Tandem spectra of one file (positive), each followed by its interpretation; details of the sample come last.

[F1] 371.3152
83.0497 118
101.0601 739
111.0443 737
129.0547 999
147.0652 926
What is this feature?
Di(2-ethylhexyl) adipate, C22H42O4, [M+H]+, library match (level 2). SMILES CCCCC(CC)COC(=O)CCCCC(=O)OCC(CC)CCCC. Belongs to Lipids and lipid-like molecules > Fatty Acyls. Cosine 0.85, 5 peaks. It comes off at 707 s.
Peaks: 83.0497 C5H7O+; 101.0601 C5H9O2+; 111.0443 C6H7O2+; 129.0547 C6H9O3+; 147.0652 C6H11O4+

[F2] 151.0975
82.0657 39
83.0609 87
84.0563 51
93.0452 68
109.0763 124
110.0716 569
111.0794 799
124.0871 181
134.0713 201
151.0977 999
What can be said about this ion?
The ion is C7H11N4+. It comes off at 693 s.
Peaks: 82.0657 C5H8N+ (loss of C2H3N3); 83.0609 C4H7N2+ (loss of C3H4N2); 84.0563 C3H6N3+ (loss of C4H5N); 93.0452 C5H5N2+ (loss of C2H6N2); 109.0763 C6H9N2+ (loss of CH2N2); 110.0716 C5H8N3+ (loss of C2H3N); 124.0871 C6H10N3+ (loss of HCN); 134.0713 C7H8N3+ (loss of NH3); 151.0977 C7H11N4+ precursor

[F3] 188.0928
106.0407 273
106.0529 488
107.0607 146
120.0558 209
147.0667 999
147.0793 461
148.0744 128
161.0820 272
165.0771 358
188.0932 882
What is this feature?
The ion is C9H10N5+. It comes off at 744 s.
Peaks: 106.0407 C5H4N3+ (loss of C4H6N2); 106.0529 C6H6N2+•; 107.0607 C6H7N2+ (loss of C3H3N3); 120.0558 C6H6N3+ (loss of C3H4N2); 147.0667 C7H7N4+ (loss of C2H3N); 147.0793 C8H9N3+•; 148.0744 C7H8N4+•; 161.0820 C8H9N4+ (loss of HCN); 188.0932 C9H10N5+ precursor

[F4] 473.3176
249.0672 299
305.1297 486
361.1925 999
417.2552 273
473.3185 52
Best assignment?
Ion C29H46O3P+, likely [M+H]+ of C29H45O3P; structure open. Likely class: Benzene and substituted derivatives. It comes off at 707 s.
Peaks: 249.0672 C13H14O3P+; 361.1925 C21H30O3P+; 417.2552 C25H38O3P+ (loss of C4H8); 473.3185 C29H46O3P+ precursor
Chance of each structure for C29H45O3P [M+H]+: CC(C)(C)c1ccc(OP(C)(=O)Oc2ccc(C(C)(C)C)cc2C(C)(C)C)c(C(C)(C)C)c1: 0.25; bis(2,4-ditert-butylphenyl) methyl phosphite, COP(Oc1ccc(C(C)(C)C)cc1C(C)(C)C)Oc1ccc(C(C)(C)C)cc1C(C)(C)C: 0.14; Cc1cc(C(C)(C)C)c(OP(O)Oc2ccc(C(C)(C)C)cc2C(C)(C)C)c(C(C)(C)C)c1: 0.11; not listed: 0.50

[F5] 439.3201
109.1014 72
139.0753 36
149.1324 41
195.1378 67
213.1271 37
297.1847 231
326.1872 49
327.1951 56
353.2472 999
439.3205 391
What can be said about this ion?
The ion is C29H43O3+. It comes off at 667 s.
Peaks: 109.1014 C8H13+; 149.1324 C11H17+; 195.1378 C12H19O2+; 297.1847 C20H25O2+; 327.1951 C21H27O3+; 353.2472 C24H33O2+ (loss of C5H10O); 439.3205 C29H43O3+ precursor

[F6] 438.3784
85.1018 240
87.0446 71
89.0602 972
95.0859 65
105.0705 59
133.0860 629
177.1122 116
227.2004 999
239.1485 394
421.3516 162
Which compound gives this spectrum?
Ion C23H52NO6+, likely [M+NH4]+ of C23H48O6; structure open. Likely class: Organooxygen compounds. It comes off at 656 s.
Peaks: 85.1018 C6H13+; 87.0446 C4H7O2+; 95.0859 C7H11+; 105.0705 C8H9+; 227.2004 C14H27O2+; 239.1485 C10H23O6+
Chance of each structure for C23H48O6 [M+NH4]+: 2-[2-[2-[2-(2-tridecoxyethoxy)ethoxy]ethoxy]ethoxy]ethanol, CCCCCCCCCCCCCOCCOCCOCCOCCOCCO: 0.45; not listed: 0.55

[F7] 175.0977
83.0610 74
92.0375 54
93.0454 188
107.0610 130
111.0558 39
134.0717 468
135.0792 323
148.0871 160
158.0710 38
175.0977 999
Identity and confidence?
The ion is C9H11N4+. It comes off at 724 s.
Peaks: 83.0610 C4H7N2+ (loss of C5H4N2); 92.0375 C5H4N2+•; 93.0454 C5H5N2+ (loss of C4H6N2); 107.0610 C6H7N2+ (loss of C3H4N2); 134.0717 C7H8N3+ (loss of C2H3N); 135.0792 C7H9N3+•; 148.0871 C8H10N3+ (loss of HCN); 158.0710 C9H8N3+ (loss of NH3); 175.0977 C9H11N4+ precursor

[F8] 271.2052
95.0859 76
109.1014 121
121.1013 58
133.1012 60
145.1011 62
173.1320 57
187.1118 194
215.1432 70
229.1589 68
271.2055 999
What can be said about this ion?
The ion is C19H27O+. It comes off at 656 s.
Peaks: 95.0859 C7H11+; 109.1014 C8H13+; 121.1013 C9H13+; 133.1012 C10H13+; 145.1011 C11H13+; 173.1320 C13H17+ (loss of C6H10O); 187.1118 C13H15O+ (loss of C6H12); 215.1432 C15H19O+ (loss of C4H8); 229.1589 C16H21O+ (loss of C3H6); 271.2055 C19H27O+ precursor

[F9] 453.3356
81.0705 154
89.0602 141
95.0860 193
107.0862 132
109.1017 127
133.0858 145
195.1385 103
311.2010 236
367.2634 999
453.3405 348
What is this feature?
The ion is C30H45O3+. It comes off at 678 s.
Peaks: 81.0705 C6H9+; 95.0860 C7H11+; 107.0862 C8H11+; 109.1017 C8H13+; 195.1385 C12H19O2+; 311.2010 C21H27O2+; 367.2634 C25H35O2+ (loss of C5H10O); 453.3405 C30H45O3+ precursor

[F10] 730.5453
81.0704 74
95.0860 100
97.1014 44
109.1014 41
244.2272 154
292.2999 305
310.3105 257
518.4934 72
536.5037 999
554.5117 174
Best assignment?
Ion C40H76NO10+, likely [M+H]+ of C40H75NO10; structure open. Likely class: Sphingolipids. It comes off at 722 s.
Peaks: 81.0704 C6H9+; 95.0860 C7H11+; 97.1014 C7H13+; 109.1014 C8H13+; 244.2272 C14H30NO2+; 292.2999 C20H38N+; 310.3105 C20H40NO+; 518.4934 C34H64NO2+; 536.5037 C34H66NO3+
Chance of each structure for C40H75NO10 [M+H]+: CCCCCCC=CCCCCCCCCCC(O)C(COC1OC(C(=O)O)C(O)C(O)C1O)NC(=O)C(O)CCCCCCCCCCCC: 0.45; not listed: 0.55

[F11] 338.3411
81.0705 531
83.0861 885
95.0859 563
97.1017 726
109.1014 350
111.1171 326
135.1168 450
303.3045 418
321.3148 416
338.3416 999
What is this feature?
The ion is C22H44NO+. Likely class: Fatty Acyls. It comes off at 687 s.
Peaks: 81.0705 C6H9+; 83.0861 C6H11+; 95.0859 C7H11+; 97.1017 C7H13+; 109.1014 C8H13+; 111.1171 C8H15+; 135.1168 C10H15+; 303.3045 C22H39+ (loss of H2O + NH3); 321.3148 C22H41O+ (loss of NH3); 338.3416 C22H44NO+ precursor

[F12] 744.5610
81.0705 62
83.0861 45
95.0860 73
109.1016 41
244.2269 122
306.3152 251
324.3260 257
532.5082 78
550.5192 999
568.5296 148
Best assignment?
Ion C41H78NO10+, likely [M+H]+ of C41H77NO10; structure open. Likely class: Sphingolipids. It comes off at 752 s.
Peaks: 81.0705 C6H9+; 83.0861 C6H11+; 95.0860 C7H11+; 109.1016 C8H13+; 244.2269 C14H30NO2+; 306.3152 C21H40N+; 324.3260 C21H42NO+; 532.5082 C35H66NO2+; 550.5192 C35H68NO3+; 568.5296 C35H70NO4+
Chance of each structure for C41H77NO10 [M+H]+: CCCCCCCCCCCCC(O)C(=O)NC(COC1OC(C(=O)O)C(O)C(O)C1O)C(O)CCCCCCCCCC1CC1CCCCCC: 0.50; not listed: 0.50

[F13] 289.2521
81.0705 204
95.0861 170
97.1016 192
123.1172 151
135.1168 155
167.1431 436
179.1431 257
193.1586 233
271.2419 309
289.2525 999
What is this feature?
The ion is C20H33O+. It comes off at 695 s.
Peaks: 81.0705 C6H9+; 95.0861 C7H11+; 97.1016 C7H13+; 123.1172 C9H15+; 135.1168 C10H15+; 167.1431 C11H19O+; 179.1431 C12H19O+; 193.1586 C13H21O+ (loss of C7H12); 271.2419 C20H31+ (loss of H2O); 289.2525 C20H33O+ precursor

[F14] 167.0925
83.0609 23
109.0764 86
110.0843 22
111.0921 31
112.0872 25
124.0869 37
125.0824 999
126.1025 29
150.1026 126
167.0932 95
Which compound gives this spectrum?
Ion C7H11N4O+, likely [M+H]+ of C7H10N4O; structure open. Likely class: Organonitrogen compounds. It comes off at 716 s.
Peaks: 109.0764 C6H9N2+ (loss of CH2N2O); 125.0824 C5H9N4+ (loss of C2H2O); 167.0932 C7H11N4O+ precursor
Chance of each structure for C7H10N4O [M+H]+: CC(=O)Nc1nc(C)nc(C)n1 (in silico): 0.09; CC(=O)Nc1nnc(C)c(C)n1 (in silico): 0.05; N-(4-amino-2-methylpyrimidin-5-yl)acetamide, CC(=O)Nc1cnc(C)nc1N: 0.04; not listed: 0.82

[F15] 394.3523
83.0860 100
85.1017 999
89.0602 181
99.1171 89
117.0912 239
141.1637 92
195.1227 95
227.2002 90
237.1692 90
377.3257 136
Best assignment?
Ion C21H48NO5+, likely [M+NH4]+ of C21H44O5; structure open. It comes off at 663 s.
Peaks: 83.0860 C6H11+; 85.1017 C6H13+; 99.1171 C7H15+; 117.0912 C6H13O2+; 141.1637 C10H21+; 195.1227 C8H19O5+; 377.3257 C21H45O5+ (loss of NH3)

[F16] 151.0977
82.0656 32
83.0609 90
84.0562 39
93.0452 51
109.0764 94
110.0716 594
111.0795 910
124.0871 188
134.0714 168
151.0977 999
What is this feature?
The ion is C7H11N4+. It comes off at 720 s.
Peaks: 83.0609 C4H7N2+ (loss of C3H4N2); 84.0562 C3H6N3+ (loss of C4H5N); 93.0452 C5H5N2+ (loss of C2H6N2); 109.0764 C6H9N2+ (loss of CH2N2); 110.0716 C5H8N3+ (loss of C2H3N); 124.0871 C6H10N3+ (loss of HCN); 134.0714 C7H8N3+ (loss of NH3); 151.0977 C7H11N4+ precursor

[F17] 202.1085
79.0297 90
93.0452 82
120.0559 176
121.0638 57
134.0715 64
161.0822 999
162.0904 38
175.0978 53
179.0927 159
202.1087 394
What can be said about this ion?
The ion is C10H12N5+. It comes off at 723 s.
Peaks: 79.0297 C4H3N2+; 93.0452 C5H5N2+; 120.0559 C6H6N3+ (loss of C4H6N2); 134.0715 C7H8N3+ (loss of C3H4N2); 161.0822 C8H9N4+ (loss of C2H3N); 175.0978 C9H11N4+ (loss of HCN); 202.1087 C10H12N5+ precursor

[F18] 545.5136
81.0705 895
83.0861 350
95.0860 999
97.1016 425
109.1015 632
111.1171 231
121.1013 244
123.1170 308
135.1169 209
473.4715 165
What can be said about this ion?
Ion C33H69O5+, likely [M+H]+ of C33H68O5; structure open. It comes off at 672 s.
Peaks: 81.0705 C6H9+; 83.0861 C6H11+; 95.0860 C7H11+; 97.1016 C7H13+; 109.1015 C8H13+; 111.1171 C8H15+; 121.1013 C9H13+; 123.1170 C9H15+; 135.1169 C10H15+; 473.4715 C33H61O+ (loss of H8O4)

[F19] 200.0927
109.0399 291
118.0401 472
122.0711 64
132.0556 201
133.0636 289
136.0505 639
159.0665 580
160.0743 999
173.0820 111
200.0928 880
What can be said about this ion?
The ion is C10H10N5+. It comes off at 741 s.
Peaks: 118.0401 C6H4N3+ (loss of C4H6N2); 122.0711 C6H8N3+ (loss of C4H2N2); 132.0556 C7H6N3+ (loss of C3H4N2); 133.0636 C7H7N3+•; 159.0665 C8H7N4+ (loss of C2H3N); 160.0743 C8H8N4+•; 173.0820 C9H9N4+ (loss of HCN); 200.0928 C10H10N5+ precursor

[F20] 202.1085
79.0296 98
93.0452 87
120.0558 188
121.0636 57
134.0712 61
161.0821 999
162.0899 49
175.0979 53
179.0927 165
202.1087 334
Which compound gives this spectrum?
The ion is C10H12N5+. It comes off at 755 s.
Peaks: 79.0296 C4H3N2+; 93.0452 C5H5N2+; 120.0558 C6H6N3+ (loss of C4H6N2); 134.0712 C7H8N3+ (loss of C3H4N2); 161.0821 C8H9N4+ (loss of C2H3N); 175.0979 C9H11N4+ (loss of HCN); 202.1087 C10H12N5+ precursor

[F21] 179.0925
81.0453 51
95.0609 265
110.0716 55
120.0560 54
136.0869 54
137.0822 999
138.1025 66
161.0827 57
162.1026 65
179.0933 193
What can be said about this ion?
The ion is C8H11N4O+. It comes off at 710 s.
Peaks: 81.0453 C4H5N2+ (loss of C4H6N2O); 95.0609 C5H7N2+ (loss of C3H4N2O); 110.0716 C5H8N3+ (loss of C3H3NO); 120.0560 C6H6N3+ (loss of C2H5NO); 136.0869 C7H10N3+ (loss of HNCO); 137.0822 C6H9N4+ (loss of C2H2O); 161.0827 C8H9N4+ (loss of H2O); 179.0933 C8H11N4O+ precursor

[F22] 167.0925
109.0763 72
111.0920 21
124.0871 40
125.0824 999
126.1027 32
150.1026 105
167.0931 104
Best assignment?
Ion C7H11N4O+, likely [M+H]+ of C7H10N4O; structure open. Likely class: Organonitrogen compounds. It comes off at 689 s.
Peaks: 109.0763 C6H9N2+ (loss of CH2N2O); 124.0871 C6H10N3+ (loss of HNCO); 125.0824 C5H9N4+ (loss of C2H2O); 167.0931 C7H11N4O+ precursor
Chance of each structure for C7H10N4O [M+H]+: CC(=O)Nc1nc(C)nc(C)n1 (in silico): 0.09; CC(=O)Nc1nnc(C)c(C)n1 (in silico): 0.05; N-(4-amino-2-methylpyrimidin-5-yl)acetamide, CC(=O)Nc1cnc(C)nc1N: 0.04; not listed: 0.82

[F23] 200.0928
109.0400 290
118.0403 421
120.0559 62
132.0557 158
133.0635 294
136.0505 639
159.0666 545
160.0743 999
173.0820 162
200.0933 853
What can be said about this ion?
The ion is C10H10N5+. It comes off at 703 s.
Peaks: 118.0403 C6H4N3+ (loss of C4H6N2); 120.0559 C6H6N3+ (loss of C4H4N2); 132.0557 C7H6N3+ (loss of C3H4N2); 133.0635 C7H7N3+•; 159.0666 C8H7N4+ (loss of C2H3N); 160.0743 C8H8N4+•; 173.0820 C9H9N4+ (loss of HCN); 200.0933 C10H10N5+ precursor

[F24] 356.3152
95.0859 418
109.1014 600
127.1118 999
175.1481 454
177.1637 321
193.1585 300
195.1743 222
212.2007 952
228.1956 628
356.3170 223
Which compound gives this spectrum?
The ion is C21H42NO3+. It comes off at 660 s.
Peaks: 95.0859 C7H11+; 109.1014 C8H13+; 127.1118 C8H15O+; 175.1481 C13H19+; 177.1637 C13H21+; 193.1585 C13H21O+; 195.1743 C13H23O+; 212.2007 C13H26NO+; 228.1956 C13H26NO2+; 356.3170 C21H42NO3+ precursor

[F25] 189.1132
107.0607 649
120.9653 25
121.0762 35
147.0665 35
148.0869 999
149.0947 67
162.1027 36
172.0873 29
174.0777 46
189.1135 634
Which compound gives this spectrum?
The ion is C10H13N4+. It comes off at 745 s.
Peaks: 107.0607 C6H7N2+ (loss of C4H6N2); 148.0869 C8H10N3+ (loss of C2H3N); 189.1135 C10H13N4+ precursor

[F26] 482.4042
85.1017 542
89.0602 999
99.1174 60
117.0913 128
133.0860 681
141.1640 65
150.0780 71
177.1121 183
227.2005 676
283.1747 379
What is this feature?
Ion C25H56NO7+, likely [M+NH4]+ of C25H52O7; structure open. It comes off at 660 s.
Peaks: 85.1017 C6H13+; 99.1174 C7H15+; 117.0913 C6H13O2+; 141.1640 C10H21+; 227.2005 C14H27O2+
Chance of each structure for C25H52O7 [M+NH4]+: CCCCCCCCCCCCCOCCOCCOCCOCCOCCOCCO: 0.30; CC(C)CCCCCCCCCCOCCOCCOCCOCCOCCOCCO: 0.09; not listed: 0.61

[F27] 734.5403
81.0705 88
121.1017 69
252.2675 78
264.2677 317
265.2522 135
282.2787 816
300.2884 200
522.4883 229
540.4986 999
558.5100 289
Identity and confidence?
Ion C39H76NO11+, likely [M+H]+ of C39H75NO11; structure open. It comes off at 729 s.
Peaks: 81.0705 C6H9+; 121.1017 C9H13+; 522.4883 C33H64NO3+; 540.4986 C33H66NO4+; 558.5100 C33H68NO5+
Chance of each structure for C39H75NO11 [M+H]+: CCCCCCCCCCCCCCC(O)C(O)C(COC1OC(C(=O)O)C(O)C(O)C1O)NC(=O)C(O)CCCCCCCCCCCCC (in silico): 0.19; not listed: 0.81

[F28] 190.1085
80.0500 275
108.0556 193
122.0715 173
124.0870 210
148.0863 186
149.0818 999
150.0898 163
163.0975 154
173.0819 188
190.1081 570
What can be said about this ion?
The ion is C9H12N5+. It comes off at 738 s.
Peaks: 80.0500 C5H6N+; 108.0556 C5H6N3+ (loss of C4H6N2); 122.0715 C6H8N3+ (loss of C3H4N2); 124.0870 C6H10N3+ (loss of C3H2N2); 148.0863 C8H10N3+ (loss of CH2N2); 149.0818 C7H9N4+ (loss of C2H3N); 150.0898 C7H10N4+•; 163.0975 C8H11N4+ (loss of HCN); 173.0819 C9H9N4+ (loss of NH3); 190.1081 C9H12N5+ precursor

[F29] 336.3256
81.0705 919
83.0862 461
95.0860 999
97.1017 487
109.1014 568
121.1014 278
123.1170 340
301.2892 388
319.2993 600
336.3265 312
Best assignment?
Ion C22H42NO+, likely [M+H]+ of C22H41NO; structure open. It comes off at 703 s.
Peaks: 81.0705 C6H9+; 83.0862 C6H11+; 95.0860 C7H11+; 97.1017 C7H13+; 109.1014 C8H13+; 121.1014 C9H13+; 123.1170 C9H15+; 301.2892 C22H37+ (loss of H2O + NH3); 319.2993 C22H39O+ (loss of NH3); 336.3265 C22H42NO+ precursor

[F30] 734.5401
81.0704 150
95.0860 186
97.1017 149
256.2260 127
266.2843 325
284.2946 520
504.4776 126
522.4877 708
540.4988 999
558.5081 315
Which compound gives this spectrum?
Ion C39H76NO11+, likely [M+H]+ of C39H75NO11; structure open. It comes off at 697 s.
Peaks: 81.0704 C6H9+; 95.0860 C7H11+; 97.1017 C7H13+; 266.2843 C18H36N+; 284.2946 C18H38NO+; 504.4776 C33H62NO2+; 522.4877 C33H64NO3+; 540.4988 C33H66NO4+

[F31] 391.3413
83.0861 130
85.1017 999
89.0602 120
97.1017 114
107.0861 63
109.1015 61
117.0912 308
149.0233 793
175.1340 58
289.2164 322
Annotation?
Ion C22H47O5+, likely [M+H]+ of C22H46O5; structure open. It comes off at 673 s.
Peaks: 83.0861 C6H11+; 85.1017 C6H13+; 97.1017 C7H13+; 107.0861 C8H11+; 109.1015 C8H13+; 117.0912 C6H13O2+; 175.1340 C9H19O3+
Chance of each structure for C22H46O5 [M+H]+: 2-[2-[2-(2-tetradecoxyethoxy)ethoxy]ethoxy]ethanol, CCCCCCCCCCCCCCOCCOCCOCCOCCO: 0.08; CCCCCCCCCCOCC(C)OCC(C)OCC(C)OCC(C)O: 0.04; not listed: 0.88

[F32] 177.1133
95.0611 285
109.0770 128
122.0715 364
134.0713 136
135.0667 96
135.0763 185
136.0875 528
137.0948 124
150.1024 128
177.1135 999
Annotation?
The ion is C9H13N4+. It comes off at 750 s.
Peaks: 95.0611 C5H7N2+ (loss of C4H6N2); 109.0770 C6H9N2+ (loss of C3H4N2); 122.0715 C6H8N3+ (loss of C3H5N); 134.0713 C7H8N3+ (loss of C2H5N); 135.0667 C6H7N4+ (loss of C3H6); 136.0875 C7H10N3+ (loss of C2H3N); 137.0948 C7H11N3+•; 150.1024 C8H12N3+ (loss of HCN); 177.1135 C9H13N4+ precursor

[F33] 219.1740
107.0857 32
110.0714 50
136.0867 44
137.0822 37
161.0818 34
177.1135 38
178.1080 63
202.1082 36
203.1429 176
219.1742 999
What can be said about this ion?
The ion is C15H23O+. It comes off at 699 s.
Peaks: 107.0857 C8H11+; 203.1429 C14H19O+ (loss of CH4); 219.1742 C15H23O+ precursor

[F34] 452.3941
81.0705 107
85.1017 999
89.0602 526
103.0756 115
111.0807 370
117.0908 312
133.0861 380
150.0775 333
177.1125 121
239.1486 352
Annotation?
The ion is C24H54NO6+. Likely class: Organooxygen compounds. It comes off at 673 s.
Peaks: 81.0705 C6H9+; 85.1017 C6H13+; 103.0756 C5H11O2+; 111.0807 C7H11O+; 117.0908 C6H13O2+; 150.0775 C5H12NO4+; 239.1486 C10H23O6+

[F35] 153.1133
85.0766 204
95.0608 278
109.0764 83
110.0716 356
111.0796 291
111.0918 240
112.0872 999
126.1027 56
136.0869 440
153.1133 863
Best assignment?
The ion is C7H13N4+. It comes off at 717 s.
Peaks: 85.0766 C4H9N2+ (loss of C3H4N2); 95.0608 C5H7N2+ (loss of C2H6N2); 109.0764 C6H9N2+ (loss of CH4N2); 110.0716 C5H8N3+ (loss of C2H5N); 111.0918 C6H11N2+ (loss of CH2N2); 112.0872 C5H10N3+ (loss of C2H3N); 126.1027 C6H12N3+ (loss of HCN); 136.0869 C7H10N3+ (loss of NH3); 153.1133 C7H13N4+ precursor

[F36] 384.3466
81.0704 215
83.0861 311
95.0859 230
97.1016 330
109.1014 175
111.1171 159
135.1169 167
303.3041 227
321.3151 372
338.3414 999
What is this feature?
Ion C23H46NO3+, likely [M+H]+ of C23H45NO3; structure open. It comes off at 687 s.
Peaks: 81.0704 C6H9+; 83.0861 C6H11+; 95.0859 C7H11+; 97.1016 C7H13+; 109.1014 C8H13+; 111.1171 C8H15+; 135.1169 C10H15+; 321.3151 C22H41O+ (loss of CH5NO2); 338.3414 C22H44NO+ (loss of CH2O2)
Chance of each structure for C23H45NO3 [M+H]+: 23-amino-23-oxotricosanoic acid, NC(=O)CCCCCCCCCCCCCCCCCCCCCC(=O)O: 0.14; not listed: 0.86

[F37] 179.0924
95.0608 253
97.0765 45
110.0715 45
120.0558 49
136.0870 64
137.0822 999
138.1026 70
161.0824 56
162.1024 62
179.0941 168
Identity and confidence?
The ion is C8H11N4O+. It comes off at 689 s.
Peaks: 95.0608 C5H7N2+ (loss of C3H4N2O); 97.0765 C5H9N2+ (loss of C3H2N2O); 110.0715 C5H8N3+ (loss of C3H3NO); 120.0558 C6H6N3+ (loss of C2H5NO); 136.0870 C7H10N3+ (loss of HNCO); 137.0822 C6H9N4+ (loss of C2H2O); 161.0824 C8H9N4+ (loss of H2O); 179.0941 C8H11N4O+ precursor

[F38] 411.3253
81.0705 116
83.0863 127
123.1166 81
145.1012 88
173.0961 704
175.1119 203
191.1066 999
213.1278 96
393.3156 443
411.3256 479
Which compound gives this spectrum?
The ion is C28H43O2+. Likely class: Steroids and steroid derivatives. It comes off at 699 s.
Peaks: 81.0705 C6H9+; 83.0863 C6H11+; 123.1166 C9H15+; 145.1012 C11H13+; 173.0961 C12H13O+; 175.1119 C12H15O+; 191.1066 C12H15O2+; 213.1278 C15H17O+; 393.3156 C28H41O+ (loss of H2O); 411.3256 C28H43O2+ precursor

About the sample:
Source given for the study: environmental samples
Instrument: Q Exactive
Study design: Coastal seawater samples from Algoa Bay, South Africa, collected in 2019, were extracted and profiled by untargeted LC-MS/MS to characterise dissolved organic matter. Runs include DOM samples, Green and Salty sample groups, blanks and pooled QCs.
Preparation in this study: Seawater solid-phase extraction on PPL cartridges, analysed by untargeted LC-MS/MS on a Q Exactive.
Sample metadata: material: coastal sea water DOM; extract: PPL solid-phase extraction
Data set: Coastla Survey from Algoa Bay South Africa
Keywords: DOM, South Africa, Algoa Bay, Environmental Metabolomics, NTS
